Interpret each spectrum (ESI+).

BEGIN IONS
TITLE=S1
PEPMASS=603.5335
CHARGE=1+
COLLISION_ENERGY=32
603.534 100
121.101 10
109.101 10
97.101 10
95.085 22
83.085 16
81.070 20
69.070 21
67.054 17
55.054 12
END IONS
Ion C39H71O4+, likely [M+H-H2O]+ of C39H72O5; structure open. Likely class: Glycerolipids. Retention 10.2 min.
Peak assignments: m/z 603.534 C39H71O4+ precursor | m/z 109.101 C8H13+ | m/z 97.101 C7H13+ | m/z 95.085 C7H11+ | m/z 83.085 C6H11+ | m/z 81.070 C6H9+ | m/z 69.070 C5H9+ | m/z 67.054 C5H7+ | m/z 55.054 C4H7+

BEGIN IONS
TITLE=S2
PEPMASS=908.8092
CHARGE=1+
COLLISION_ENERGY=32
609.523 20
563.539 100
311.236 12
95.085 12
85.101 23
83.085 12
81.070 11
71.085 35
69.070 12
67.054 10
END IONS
Ion C59H106NO5+, likely [M+NH4]+ of C59H102O5; structure open. Likely class: Glycerolipids. Retention 10.1 min.
Peak assignments: m/z 609.523 C41H69O3+ | m/z 563.539 C37H71O3+ | m/z 311.236 C22H31O+ | m/z 95.085 C7H11+ | m/z 85.101 C6H13+ | m/z 83.085 C6H11+ | m/z 81.070 C6H9+ | m/z 71.085 C5H11+ | m/z 69.070 C5H9+ | m/z 67.054 C5H7+

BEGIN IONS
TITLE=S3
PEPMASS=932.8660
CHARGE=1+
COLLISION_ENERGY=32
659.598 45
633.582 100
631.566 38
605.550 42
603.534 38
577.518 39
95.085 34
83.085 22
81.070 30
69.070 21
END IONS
[M+NH4]+ of TG 56:2, C59H110O6 (rule-based lipid annotation). Sum composition; the individual chains are not resolved. Retention 10.4 min.
Peak assignments: m/z 659.598 C43H79O4+ | m/z 633.582 C41H77O4+ | m/z 631.566 C41H75O4+ | m/z 605.550 C39H73O4+ | m/z 603.534 C39H71O4+ | m/z 577.518 C37H69O4+ | m/z 95.085 C7H11+ | m/z 83.085 C6H11+ | m/z 81.070 C6H9+ | m/z 69.070 C5H9+

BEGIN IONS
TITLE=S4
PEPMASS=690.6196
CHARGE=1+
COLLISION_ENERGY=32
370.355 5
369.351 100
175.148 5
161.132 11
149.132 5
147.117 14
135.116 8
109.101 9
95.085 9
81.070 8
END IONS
cholesteryl ester; CE 20:4; C47H76O2; [M+NH4]+. Retention 10.2 min.
Peak assignments: m/z 369.351 C27H45+ | m/z 175.148 C13H19+ | m/z 161.132 C12H17+ | m/z 149.132 C11H17+ | m/z 147.117 C11H15+ | m/z 135.116 C10H15+ | m/z 109.101 C8H13+ | m/z 95.085 C7H11+ | m/z 81.070 C6H9+

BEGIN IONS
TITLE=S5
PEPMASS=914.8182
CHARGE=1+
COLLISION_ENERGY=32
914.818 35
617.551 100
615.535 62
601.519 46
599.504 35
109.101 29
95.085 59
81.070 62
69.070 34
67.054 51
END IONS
Lipid: TG 55:4 (C58H104O6, [M+NH4]+). Retention 10.2 min.
Peak assignments: m/z 914.818 C58H108NO6+ precursor | m/z 617.551 C40H73O4+ | m/z 615.535 C40H71O4+ | m/z 601.519 C39H69O4+ | m/z 599.504 C39H67O4+ | m/z 109.101 C8H13+ | m/z 95.085 C7H11+ | m/z 81.070 C6H9+ | m/z 69.070 C5H9+ | m/z 67.054 C5H7+

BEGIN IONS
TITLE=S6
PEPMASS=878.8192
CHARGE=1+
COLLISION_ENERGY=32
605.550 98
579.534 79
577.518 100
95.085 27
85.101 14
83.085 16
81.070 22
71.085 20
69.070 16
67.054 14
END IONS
triacylglycerol; TG 52:1; C55H104O6; [M+NH4]+. Retention 10.3 min.
Peak assignments: m/z 605.550 C39H73O4+ | m/z 579.534 C37H71O4+ | m/z 577.518 C37H69O4+ | m/z 95.085 C7H11+ | m/z 85.101 C6H13+ | m/z 83.085 C6H11+ | m/z 81.070 C6H9+ | m/z 71.085 C5H11+ | m/z 69.070 C5H9+ | m/z 67.054 C5H7+

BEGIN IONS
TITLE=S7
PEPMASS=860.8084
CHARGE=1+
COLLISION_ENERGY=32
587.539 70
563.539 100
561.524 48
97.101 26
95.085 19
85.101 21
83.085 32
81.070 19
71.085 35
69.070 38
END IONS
Ion C55H106NO5+, likely [M+NH4]+ of C55H102O5; structure open. Likely class: Glycerolipids. Retention 10.2 min.
Peak assignments: m/z 587.539 C39H71O3+ | m/z 563.539 C37H71O3+ | m/z 561.524 C37H69O3+ | m/z 97.101 C7H13+ | m/z 95.085 C7H11+ | m/z 85.101 C6H13+ | m/z 83.085 C6H11+ | m/z 81.070 C6H9+ | m/z 71.085 C5H11+ | m/z 69.070 C5H9+

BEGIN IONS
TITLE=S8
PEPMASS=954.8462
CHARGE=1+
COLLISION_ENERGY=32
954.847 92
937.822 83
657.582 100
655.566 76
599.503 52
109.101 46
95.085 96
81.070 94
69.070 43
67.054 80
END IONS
triacylglycerol; TG 58:5; C61H108O6; [M+NH4]+. Retention 10.2 min.
Peak assignments: m/z 954.847 C61H112NO6+ precursor | m/z 937.822 C61H109O6+ (loss of NH3) | m/z 657.582 C43H77O4+ | m/z 655.566 C43H75O4+ | m/z 599.503 C39H67O4+ | m/z 109.101 C8H13+ | m/z 95.085 C7H11+ | m/z 81.070 C6H9+ | m/z 69.070 C5H9+ | m/z 67.054 C5H7+

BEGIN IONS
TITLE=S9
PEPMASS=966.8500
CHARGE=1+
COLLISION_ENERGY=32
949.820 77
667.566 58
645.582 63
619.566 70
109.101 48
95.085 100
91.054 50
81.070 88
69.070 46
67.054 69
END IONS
Lipid: TG 59:6 (C62H108O6, [M+NH4]+). Only the total of carbons and double bonds is known. Retention 10.2 min.
Peak assignments: m/z 949.820 C62H109O6+ (loss of NH3) | m/z 667.566 C44H75O4+ | m/z 645.582 C42H77O4+ | m/z 619.566 C40H75O4+ | m/z 109.101 C8H13+ | m/z 95.085 C7H11+ | m/z 91.054 C7H7+ | m/z 81.070 C6H9+ | m/z 69.070 C5H9+ | m/z 67.054 C5H7+

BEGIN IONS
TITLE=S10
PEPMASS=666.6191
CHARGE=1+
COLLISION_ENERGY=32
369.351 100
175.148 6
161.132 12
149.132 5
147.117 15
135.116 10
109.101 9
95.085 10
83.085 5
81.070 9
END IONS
Lipid: CE 18:2 (C45H76O2, [M+NH4]+). Retention 10.2 min.
Peak assignments: m/z 369.351 C27H45+ | m/z 175.148 C13H19+ | m/z 161.132 C12H17+ | m/z 149.132 C11H17+ | m/z 147.117 C11H15+ | m/z 135.116 C10H15+ | m/z 109.101 C8H13+ | m/z 95.085 C7H11+ | m/z 83.085 C6H11+ | m/z 81.070 C6H9+

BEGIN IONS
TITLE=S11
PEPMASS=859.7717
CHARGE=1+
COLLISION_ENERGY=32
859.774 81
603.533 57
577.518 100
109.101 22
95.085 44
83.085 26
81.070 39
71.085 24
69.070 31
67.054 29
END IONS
Ion C55H103O6+, likely [M+H]+ of C55H102O6; structure open. Likely class: Glycerolipids. Retention 10.2 min.
Peak assignments: m/z 859.774 C55H103O6+ precursor | m/z 603.533 C39H71O4+ | m/z 577.518 C37H69O4+ | m/z 109.101 C8H13+ | m/z 95.085 C7H11+ | m/z 83.085 C6H11+ | m/z 81.070 C6H9+ | m/z 71.085 C5H11+ | m/z 69.070 C5H9+ | m/z 67.054 C5H7+

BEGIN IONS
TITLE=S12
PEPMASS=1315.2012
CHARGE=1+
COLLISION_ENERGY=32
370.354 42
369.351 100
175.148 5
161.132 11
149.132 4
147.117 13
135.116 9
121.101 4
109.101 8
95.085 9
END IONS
Lipid CE 18:2 (C45H76O2, [2M+NH4]+); chains and positions are not fixed. This ion alone may not settle the call. Retention 10.2 min.
Peak assignments: m/z 369.351 C27H45+ | m/z 175.148 C13H19+ | m/z 161.132 C12H17+ | m/z 149.132 C11H17+ | m/z 147.117 C11H15+ | m/z 135.116 C10H15+ | m/z 109.101 C8H13+ | m/z 95.085 C7H11+

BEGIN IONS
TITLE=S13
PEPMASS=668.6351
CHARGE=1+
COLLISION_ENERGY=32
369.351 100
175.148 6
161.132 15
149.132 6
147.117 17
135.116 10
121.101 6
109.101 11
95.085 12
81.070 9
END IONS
[M+NH4]+ of CE 18:1, C45H78O2 (rule-based lipid annotation). Retention 10.4 min.
Peak assignments: m/z 369.351 C27H45+ | m/z 175.148 C13H19+ | m/z 161.132 C12H17+ | m/z 149.132 C11H17+ | m/z 147.117 C11H15+ | m/z 135.116 C10H15+ | m/z 109.101 C8H13+ | m/z 95.085 C7H11+ | m/z 81.070 C6H9+

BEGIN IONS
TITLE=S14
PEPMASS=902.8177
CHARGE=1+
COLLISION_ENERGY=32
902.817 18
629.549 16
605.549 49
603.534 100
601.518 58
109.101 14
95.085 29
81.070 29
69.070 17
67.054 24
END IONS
Level 3: TG 54:3 | C57H104O6 | [M+NH4]+. Retention 10.2 min.
Peak assignments: m/z 902.817 C57H108NO6+ precursor | m/z 629.549 C41H73O4+ | m/z 605.549 C39H73O4+ | m/z 603.534 C39H71O4+ | m/z 601.518 C39H69O4+ | m/z 109.101 C8H13+ | m/z 95.085 C7H11+ | m/z 81.070 C6H9+ | m/z 69.070 C5H9+ | m/z 67.054 C5H7+

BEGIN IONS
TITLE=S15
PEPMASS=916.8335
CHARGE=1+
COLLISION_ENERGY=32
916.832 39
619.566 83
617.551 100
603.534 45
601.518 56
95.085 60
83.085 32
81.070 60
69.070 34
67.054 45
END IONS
Ion formula C58H110NO6+; adduct and structure open. Likely class: Glycerolipids. Retention 10.3 min.
Peak assignments: m/z 916.832 C58H110NO6+ precursor | m/z 619.566 C40H75O4+ | m/z 617.551 C40H73O4+ | m/z 603.534 C39H71O4+ | m/z 601.518 C39H69O4+ | m/z 95.085 C7H11+ | m/z 83.085 C6H11+ | m/z 81.070 C6H9+ | m/z 69.070 C5H9+ | m/z 67.054 C5H7+

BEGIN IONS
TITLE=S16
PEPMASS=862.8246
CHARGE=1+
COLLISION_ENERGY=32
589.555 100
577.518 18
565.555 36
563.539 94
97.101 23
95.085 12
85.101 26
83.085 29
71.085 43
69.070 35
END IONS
Ion C55H108NO5+, likely [M+NH4]+ of C55H104O5; structure open. Likely class: Glycerolipids. Retention 10.4 min.
Peak assignments: m/z 589.555 C39H73O3+ | m/z 577.518 C37H69O4+ | m/z 565.555 C37H73O3+ | m/z 563.539 C37H71O3+ | m/z 97.101 C7H13+ | m/z 95.085 C7H11+ | m/z 85.101 C6H13+ | m/z 83.085 C6H11+ | m/z 71.085 C5H11+ | m/z 69.070 C5H9+

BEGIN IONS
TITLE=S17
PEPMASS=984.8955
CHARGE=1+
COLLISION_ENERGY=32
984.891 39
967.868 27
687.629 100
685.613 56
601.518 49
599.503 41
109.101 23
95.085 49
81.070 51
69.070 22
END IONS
Lipid: TG 60:4 (C63H114O6, [M+NH4]+). Only the total of carbons and double bonds is known. Retention 10.4 min.
Peak assignments: m/z 984.891 C63H118NO6+ precursor | m/z 967.868 C63H115O6+ (loss of NH3) | m/z 687.629 C45H83O4+ | m/z 685.613 C45H81O4+ | m/z 601.518 C39H69O4+ | m/z 599.503 C39H67O4+ | m/z 109.101 C8H13+ | m/z 95.085 C7H11+ | m/z 81.070 C6H9+ | m/z 69.070 C5H9+

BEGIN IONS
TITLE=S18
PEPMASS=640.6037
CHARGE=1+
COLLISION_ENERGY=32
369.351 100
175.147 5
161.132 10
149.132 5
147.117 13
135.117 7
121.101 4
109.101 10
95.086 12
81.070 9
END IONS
Lipid: CE 16:1 (C43H74O2, [M+NH4]+). Retention 10.3 min.
Peak assignments: m/z 369.351 C27H45+ | m/z 175.147 C13H19+ | m/z 161.132 C12H17+ | m/z 149.132 C11H17+ | m/z 147.117 C11H15+ | m/z 135.117 C10H15+ | m/z 109.101 C8H13+ | m/z 95.086 C7H11+ | m/z 81.070 C6H9+

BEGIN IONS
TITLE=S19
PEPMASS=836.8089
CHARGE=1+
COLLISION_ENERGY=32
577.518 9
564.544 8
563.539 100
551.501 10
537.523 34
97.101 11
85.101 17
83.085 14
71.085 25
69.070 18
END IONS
Ion C53H106NO5+, likely [M+NH4]+ of C53H102O5; structure open. Likely class: Glycerolipids. Retention 10.4 min.
Peak assignments: m/z 563.539 C37H71O3+ | m/z 551.501 C35H67O4+ | m/z 537.523 C35H69O3+ | m/z 97.101 C7H13+ | m/z 85.101 C6H13+ | m/z 83.085 C6H11+ | m/z 71.085 C5H11+ | m/z 69.070 C5H9+

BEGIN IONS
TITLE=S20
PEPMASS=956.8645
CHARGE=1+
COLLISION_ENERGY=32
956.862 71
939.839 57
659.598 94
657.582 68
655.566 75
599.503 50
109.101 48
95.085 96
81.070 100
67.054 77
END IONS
[M+NH4]+ of TG 58:4, C61H110O6 (rule-based lipid annotation). Retention 10.3 min.
Peak assignments: m/z 956.862 C61H114NO6+ precursor | m/z 939.839 C61H111O6+ (loss of NH3) | m/z 659.598 C43H79O4+ | m/z 657.582 C43H77O4+ | m/z 655.566 C43H75O4+ | m/z 599.503 C39H67O4+ | m/z 109.101 C8H13+ | m/z 95.085 C7H11+ | m/z 81.070 C6H9+ | m/z 67.054 C5H7+

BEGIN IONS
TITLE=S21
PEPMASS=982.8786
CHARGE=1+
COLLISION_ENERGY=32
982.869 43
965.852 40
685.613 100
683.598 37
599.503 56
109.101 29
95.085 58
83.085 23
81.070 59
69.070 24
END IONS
Lipid: TG 60:5 (C63H112O6, [M+NH4]+). Retention 10.3 min.
Peak assignments: m/z 982.869 C63H116NO6+ precursor | m/z 965.852 C63H113O6+ (loss of NH3) | m/z 685.613 C45H81O4+ | m/z 683.598 C45H79O4+ | m/z 599.503 C39H67O4+ | m/z 109.101 C8H13+ | m/z 95.085 C7H11+ | m/z 83.085 C6H11+ | m/z 81.070 C6H9+ | m/z 69.070 C5H9+

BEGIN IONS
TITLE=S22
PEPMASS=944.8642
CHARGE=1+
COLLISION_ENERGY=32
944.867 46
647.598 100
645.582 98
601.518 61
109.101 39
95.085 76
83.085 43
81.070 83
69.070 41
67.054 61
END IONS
Ion formula C60H114NO6+; adduct and structure open. Likely class: Glycerolipids. Retention 10.4 min.
Peak assignments: m/z 944.867 C60H114NO6+ precursor | m/z 647.598 C42H79O4+ | m/z 645.582 C42H77O4+ | m/z 601.518 C39H69O4+ | m/z 109.101 C8H13+ | m/z 95.085 C7H11+ | m/z 83.085 C6H11+ | m/z 81.070 C6H9+ | m/z 69.070 C5H9+ | m/z 67.054 C5H7+

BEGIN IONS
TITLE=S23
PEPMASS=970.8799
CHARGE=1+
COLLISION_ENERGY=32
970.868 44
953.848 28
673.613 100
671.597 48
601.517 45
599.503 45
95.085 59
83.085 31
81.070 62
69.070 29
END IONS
Ion formula C62H116NO6+; adduct and structure open. Likely class: Glycerolipids. Retention 10.4 min.
Peak assignments: m/z 970.868 C62H116NO6+ precursor | m/z 953.848 C62H113O6+ (loss of NH3) | m/z 673.613 C44H81O4+ | m/z 671.597 C44H79O4+ | m/z 601.517 C39H69O4+ | m/z 599.503 C39H67O4+ | m/z 95.085 C7H11+ | m/z 83.085 C6H11+ | m/z 81.070 C6H9+ | m/z 69.070 C5H9+

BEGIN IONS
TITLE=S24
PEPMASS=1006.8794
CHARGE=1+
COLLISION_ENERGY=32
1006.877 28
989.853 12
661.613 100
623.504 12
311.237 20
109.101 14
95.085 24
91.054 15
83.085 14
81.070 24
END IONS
[M+NH4]+ of TG 62:7, C65H112O6 (rule-based lipid annotation). Retention 10.3 min.
Peak assignments: m/z 1006.877 C65H116NO6+ precursor | m/z 989.853 C65H113O6+ (loss of NH3) | m/z 661.613 C43H81O4+ | m/z 623.504 C41H67O4+ | m/z 311.237 C22H31O+ | m/z 109.101 C8H13+ | m/z 95.085 C7H11+ | m/z 91.054 C7H7+ | m/z 83.085 C6H11+ | m/z 81.070 C6H9+

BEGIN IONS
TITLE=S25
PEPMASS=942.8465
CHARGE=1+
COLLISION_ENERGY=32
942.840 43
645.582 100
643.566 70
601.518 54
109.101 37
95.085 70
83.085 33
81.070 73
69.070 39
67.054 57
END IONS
triacylglycerol; TG 57:4; C60H108O6; [M+NH4]+. Retention 10.2 min.
Peak assignments: m/z 942.840 C60H112NO6+ precursor | m/z 645.582 C42H77O4+ | m/z 643.566 C42H75O4+ | m/z 601.518 C39H69O4+ | m/z 109.101 C8H13+ | m/z 95.085 C7H11+ | m/z 83.085 C6H11+ | m/z 81.070 C6H9+ | m/z 69.070 C5H9+ | m/z 67.054 C5H7+

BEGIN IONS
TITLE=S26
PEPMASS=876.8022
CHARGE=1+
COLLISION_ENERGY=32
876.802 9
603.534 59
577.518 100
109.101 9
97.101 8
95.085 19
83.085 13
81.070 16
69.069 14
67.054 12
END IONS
[M+NH4]+ of TG 52:2, C55H102O6 (rule-based lipid annotation). Retention 10.1 min.
Peak assignments: m/z 876.802 C55H106NO6+ precursor | m/z 603.534 C39H71O4+ | m/z 577.518 C37H69O4+ | m/z 109.101 C8H13+ | m/z 97.101 C7H13+ | m/z 95.085 C7H11+ | m/z 83.085 C6H11+ | m/z 81.070 C6H9+ | m/z 69.069 C5H9+ | m/z 67.054 C5H7+

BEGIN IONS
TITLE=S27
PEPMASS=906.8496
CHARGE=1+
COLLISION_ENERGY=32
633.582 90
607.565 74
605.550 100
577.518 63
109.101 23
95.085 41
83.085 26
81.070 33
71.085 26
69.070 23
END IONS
triacylglycerol; TG 54:1; C57H108O6; [M+NH4]+. Only the total of carbons and double bonds is known. Retention 10.4 min.
Peak assignments: m/z 633.582 C41H77O4+ | m/z 607.565 C39H75O4+ | m/z 605.550 C39H73O4+ | m/z 577.518 C37H69O4+ | m/z 109.101 C8H13+ | m/z 95.085 C7H11+ | m/z 83.085 C6H11+ | m/z 81.070 C6H9+ | m/z 71.085 C5H11+ | m/z 69.070 C5H9+

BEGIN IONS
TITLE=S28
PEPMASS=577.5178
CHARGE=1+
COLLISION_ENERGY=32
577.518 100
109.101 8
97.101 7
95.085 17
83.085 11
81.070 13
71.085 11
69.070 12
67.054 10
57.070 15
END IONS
Ion formula C37H69O4+; adduct and structure open. Likely class: Glycerolipids. Retention 10.2 min.
Peak assignments: m/z 577.518 C37H69O4+ precursor | m/z 109.101 C8H13+ | m/z 97.101 C7H13+ | m/z 95.085 C7H11+ | m/z 83.085 C6H11+ | m/z 81.070 C6H9+ | m/z 71.085 C5H11+ | m/z 69.070 C5H9+ | m/z 67.054 C5H7+ | m/z 57.070 C4H9+

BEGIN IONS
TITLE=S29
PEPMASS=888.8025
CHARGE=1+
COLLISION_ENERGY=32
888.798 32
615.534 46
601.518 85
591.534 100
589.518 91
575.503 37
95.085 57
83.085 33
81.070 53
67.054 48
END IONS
Level 3: TG 53:3 | C56H102O6 | [M+NH4]+. Retention 10.2 min.
Peak assignments: m/z 888.798 C56H106NO6+ precursor | m/z 615.534 C40H71O4+ | m/z 601.518 C39H69O4+ | m/z 591.534 C38H71O4+ | m/z 589.518 C38H69O4+ | m/z 575.503 C37H67O4+ | m/z 95.085 C7H11+ | m/z 83.085 C6H11+ | m/z 81.070 C6H9+ | m/z 67.054 C5H7+

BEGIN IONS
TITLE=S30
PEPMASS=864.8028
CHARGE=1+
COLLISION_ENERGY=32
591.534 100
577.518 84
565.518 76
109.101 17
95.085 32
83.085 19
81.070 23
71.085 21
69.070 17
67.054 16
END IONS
Level 3: TG 51:1 | C54H102O6 | [M+NH4]+. Retention 10.2 min.
Peak assignments: m/z 591.534 C38H71O4+ | m/z 577.518 C37H69O4+ | m/z 565.518 C36H69O4+ | m/z 109.101 C8H13+ | m/z 95.085 C7H11+ | m/z 83.085 C6H11+ | m/z 81.070 C6H9+ | m/z 71.085 C5H11+ | m/z 69.070 C5H9+ | m/z 67.054 C5H7+

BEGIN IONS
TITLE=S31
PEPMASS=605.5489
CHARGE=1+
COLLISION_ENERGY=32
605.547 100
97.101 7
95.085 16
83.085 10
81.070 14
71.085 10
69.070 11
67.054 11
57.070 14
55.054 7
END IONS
Ion C39H73O4+, likely [M+H-H2O]+ of C39H74O5; structure open. Likely class: Glycerolipids. Retention 10.3 min.
Peak assignments: m/z 605.547 C39H73O4+ precursor | m/z 97.101 C7H13+ | m/z 95.085 C7H11+ | m/z 83.085 C6H11+ | m/z 81.070 C6H9+ | m/z 71.085 C5H11+ | m/z 69.070 C5H9+ | m/z 67.054 C5H7+ | m/z 57.070 C4H9+ | m/z 55.054 C4H7+

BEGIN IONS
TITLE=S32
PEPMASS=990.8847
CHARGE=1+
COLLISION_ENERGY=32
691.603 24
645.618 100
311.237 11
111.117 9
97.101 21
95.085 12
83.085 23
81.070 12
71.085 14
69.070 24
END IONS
Ion formula C65H116NO5+; adduct and structure open. This ion alone may not settle the call. Retention 10.3 min.
Peak assignments: m/z 691.603 C47H79O3+ | m/z 645.618 C43H81O3+ | m/z 311.237 C22H31O+ | m/z 111.117 C8H15+ | m/z 97.101 C7H13+ | m/z 95.085 C7H11+ | m/z 83.085 C6H11+ | m/z 81.070 C6H9+ | m/z 71.085 C5H11+ | m/z 69.070 C5H9+

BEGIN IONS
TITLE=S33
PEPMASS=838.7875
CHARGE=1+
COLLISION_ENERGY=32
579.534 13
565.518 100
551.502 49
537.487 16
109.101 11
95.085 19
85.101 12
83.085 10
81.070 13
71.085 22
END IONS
Lipid: TG 49:0 (C52H100O6, [M+NH4]+). Retention 10.3 min.
Peak assignments: m/z 579.534 C37H71O4+ | m/z 565.518 C36H69O4+ | m/z 551.502 C35H67O4+ | m/z 537.487 C34H65O4+ | m/z 109.101 C8H13+ | m/z 95.085 C7H11+ | m/z 85.101 C6H13+ | m/z 83.085 C6H11+ | m/z 81.070 C6H9+ | m/z 71.085 C5H11+

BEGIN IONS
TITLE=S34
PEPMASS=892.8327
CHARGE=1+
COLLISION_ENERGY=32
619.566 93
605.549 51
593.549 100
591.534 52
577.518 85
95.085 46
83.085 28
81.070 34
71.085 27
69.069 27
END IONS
Lipid: TG 53:1 (C56H106O6, [M+NH4]+). Retention 10.3 min.
Peak assignments: m/z 619.566 C40H75O4+ | m/z 605.549 C39H73O4+ | m/z 593.549 C38H73O4+ | m/z 591.534 C38H71O4+ | m/z 577.518 C37H69O4+ | m/z 95.085 C7H11+ | m/z 83.085 C6H11+ | m/z 81.070 C6H9+ | m/z 71.085 C5H11+ | m/z 69.069 C5H9+

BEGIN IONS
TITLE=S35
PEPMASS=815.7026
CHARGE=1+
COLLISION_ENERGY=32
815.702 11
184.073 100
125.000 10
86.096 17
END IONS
Lipid: SM 42:1;O2 (C47H95N2O6P, [M+H]+). Retention 10.3 min.
Peak assignments: m/z 815.702 C47H96N2O6P+ precursor | m/z 184.073 C5H15NO4P+ | m/z 125.000 C2H6O4P+ | m/z 86.096 C5H12N+

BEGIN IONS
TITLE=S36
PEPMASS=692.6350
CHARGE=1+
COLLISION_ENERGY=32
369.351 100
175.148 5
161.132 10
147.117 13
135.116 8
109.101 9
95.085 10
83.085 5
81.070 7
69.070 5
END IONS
Lipid: CE 20:3 (C47H78O2, [M+NH4]+). Retention 10.3 min.
Peak assignments: m/z 369.351 C27H45+ | m/z 175.148 C13H19+ | m/z 161.132 C12H17+ | m/z 147.117 C11H15+ | m/z 135.116 C10H15+ | m/z 109.101 C8H13+ | m/z 95.085 C7H11+ | m/z 83.085 C6H11+ | m/z 81.070 C6H9+ | m/z 69.070 C5H9+

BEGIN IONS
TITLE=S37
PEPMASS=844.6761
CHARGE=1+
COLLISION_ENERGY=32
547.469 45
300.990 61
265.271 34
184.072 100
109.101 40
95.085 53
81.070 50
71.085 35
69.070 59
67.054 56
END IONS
Fragments are those of a phosphatidylcholine. Mass fits PC 40:1, C48H94NO8P, as [M+H]+. Retention 10.2 min.
Peak assignments: m/z 547.469 C35H63O4+ | m/z 184.072 C5H15NO4P+ | m/z 109.101 C8H13+ | m/z 95.085 C7H11+ | m/z 81.070 C6H9+ | m/z 71.085 C5H11+ | m/z 69.070 C5H9+ | m/z 67.054 C5H7+

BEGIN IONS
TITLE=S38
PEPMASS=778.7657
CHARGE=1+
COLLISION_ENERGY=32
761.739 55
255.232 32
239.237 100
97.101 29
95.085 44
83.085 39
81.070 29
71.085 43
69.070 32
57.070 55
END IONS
Ion C50H100NO4+, likely [M+NH4]+ of C50H96O4; structure open. Retention 10.1 min.
Peak assignments: m/z 761.739 C50H97O4+ (loss of NH3) | m/z 255.232 C16H31O2+ | m/z 239.237 C16H31O+ | m/z 97.101 C7H13+ | m/z 95.085 C7H11+ | m/z 83.085 C6H11+ | m/z 81.070 C6H9+ | m/z 71.085 C5H11+ | m/z 69.070 C5H9+ | m/z 57.070 C4H9+

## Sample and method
Species: Mus musculus
MS platform: Thermo Q Exactive HF hybrid Orbitrap
Sample: material: liver; medium: standard chow diet
Data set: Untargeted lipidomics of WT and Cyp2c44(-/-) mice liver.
